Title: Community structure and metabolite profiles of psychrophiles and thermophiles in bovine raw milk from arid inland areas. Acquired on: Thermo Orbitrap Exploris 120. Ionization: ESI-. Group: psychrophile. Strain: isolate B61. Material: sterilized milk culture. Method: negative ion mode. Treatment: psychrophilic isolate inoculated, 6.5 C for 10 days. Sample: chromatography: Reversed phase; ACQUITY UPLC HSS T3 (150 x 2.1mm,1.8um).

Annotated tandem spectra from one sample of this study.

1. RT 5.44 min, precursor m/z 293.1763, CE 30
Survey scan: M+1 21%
136.937: 146 | 162.924: 156 |
208.805: 210 | 220.148: 368 = C14H20O2-• |
221.156: 1000 = C14H21O2- (loss of C3H4O2) | 236.106: 927 = C13H16O4-•
-> Ion C17H25O4-, likely [M-H]- of C17H26O4; structure open.
Structure candidates for C17H26O4 [M-H]-, most likely first: CC(C)(C)C1=CC(O)(CCC(=O)O)C=C(C(C)(C)C)C1=O, p=0.36; CCOC(=O)C1=CC(O)(C(C)(C)C)C(=O)C(C(C)(C)C)=C1, p=0.04; (3,5-ditert-butyl-4-hydroxyphenyl) 3-hydroxypropanoate, CC(C)(C)c1cc(OC(=O)CCO)cc(C(C)(C)C)c1O, p=0.04; other, p=0.56

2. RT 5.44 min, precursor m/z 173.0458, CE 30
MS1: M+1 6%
57.035: 43 = C3H5O- | 59.014: 162 = C2H3O2- |
67.056: 60 = C5H7- | 83.050: 47 = C5H7O- (loss of C2H2O4) |
85.030: 414 = C4H5O2- (loss of C3H4O3) | 85.066: 191 = C5H9O- (loss of C2O4) |
101.025: 180 = C4H5O3- (loss of C3H4O2) | 111.045: 800 = C6H7O2- (loss of CH2O3) |
127.040: 22 | 129.020: 404 = C5H5O4- (loss of C2H4O) |
129.056: 936 = C6H9O3- (loss of CO2) | 136.863: 34 |
145.051: 178 = C6H9O4- (loss of CO) | 154.948: 378 |
173.046: 1000 = precursor
-> Composition C7H9O5-; not identified further.

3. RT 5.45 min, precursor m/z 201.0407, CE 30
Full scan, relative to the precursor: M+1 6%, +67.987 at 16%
59.014: 248 = C2H3O2- | 111.009: 851 = C5H3O3- (loss of C3H6O3) |
120.030: 107 | 181.803: 114 |
201.041: 1000 = precursor
-> Composition C8H9O6-; not identified further.
Structure candidates for C8H10O6 [M-H]-, most likely first: 2-[2-(2-ethoxy-2-oxoethyl)-3-oxooxiran-2-yl]acetic acid, CCOC(=O)CC1(CC(=O)O)OC1=O, p=0.33; 2-(1,2-dihydroxypropyl)-1,3-dioxepine-4,7-dione, CC(O)C(O)C1OC(=O)C=CC(=O)O1, p=0.15; [5-(2-hydroxyethyl)-2-oxo-1,3-dioxol-4-yl]methyl acetate, CC(=O)OCc1oc(=O)oc1CCO, p=0.14; other, p=0.38

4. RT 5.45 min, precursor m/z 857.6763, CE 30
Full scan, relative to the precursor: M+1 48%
168.044: 265 = C4H11NO4P- | 307.265: 38 |
797.656: 1000 = C46H90N2O6P- (loss of C2H4O2) | 798.660: 218
-> SM 42:2;O2, C47H93N2O6P, [M+HCOO]-; sphingomyelin by its class-specific fragments.

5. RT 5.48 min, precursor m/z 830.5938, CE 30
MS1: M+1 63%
148.965: 53 = C3H2O5P- | 168.044: 205 = C4H11NO4P- |
170.018: 48 | 188.896: 50 |
279.233: 1000 = C18H31O2- | 280.237: 130 |
281.249: 399 = C18H33O2- | 283.265: 325 = C18H35O2- |
475.651: 59 | 771.640: 528
-> Ion C45H85NO10P-, likely [M+HCOO]- of C44H84NO8P; structure open. Likely class: Glycerophospholipids.

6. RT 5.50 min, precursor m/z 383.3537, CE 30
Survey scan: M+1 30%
87.872: 64 | 282.034: 77 |
337.348: 208 = C23H45O- (loss of CH2O2) | 383.354: 1000 = precursor
-> Composition C24H47O3-; not identified further. Likely class: Fatty Acyls.

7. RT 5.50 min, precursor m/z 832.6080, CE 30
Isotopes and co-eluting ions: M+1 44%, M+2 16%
168.043: 179 = C4H11NO4P- | 232.192: 20 |
279.234: 62 = C18H31O2- | 280.237: 57 |
281.249: 1000 = C18H33O2- | 282.253: 95 |
283.265: 333 = C18H35O2- | 284.269: 38 |
508.343: 46 = C25H51NO7P- | 622.152: 25 |
771.640: 331 | 772.643: 339 |
773.628: 22
-> Lipid PC 36:1 (C44H86NO8P, [M+HCOO]-); chains and positions are not fixed.

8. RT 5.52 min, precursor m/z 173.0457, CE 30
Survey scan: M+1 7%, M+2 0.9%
57.035: 47 = C3H5O- | 59.014: 167 = C2H3O2- |
67.055: 68 = C5H7- | 83.050: 44 = C5H7O- (loss of C2H2O4) |
85.030: 401 = C4H5O2- (loss of C3H4O3) | 85.066: 204 = C5H9O- (loss of C2O4) |
101.025: 194 = C4H5O3- (loss of C3H4O2) | 111.045: 820 = C6H7O2- (loss of CH2O3) |
111.082: 20 | 127.041: 28 |
129.020: 407 = C5H5O4- (loss of C2H4O) | 129.056: 994 = C6H9O3- (loss of CO2) |
136.863: 70 | 145.051: 164 = C6H9O4- (loss of CO) |
154.948: 421 | 173.046: 1000 = precursor
-> Composition C7H9O5-; not identified further.
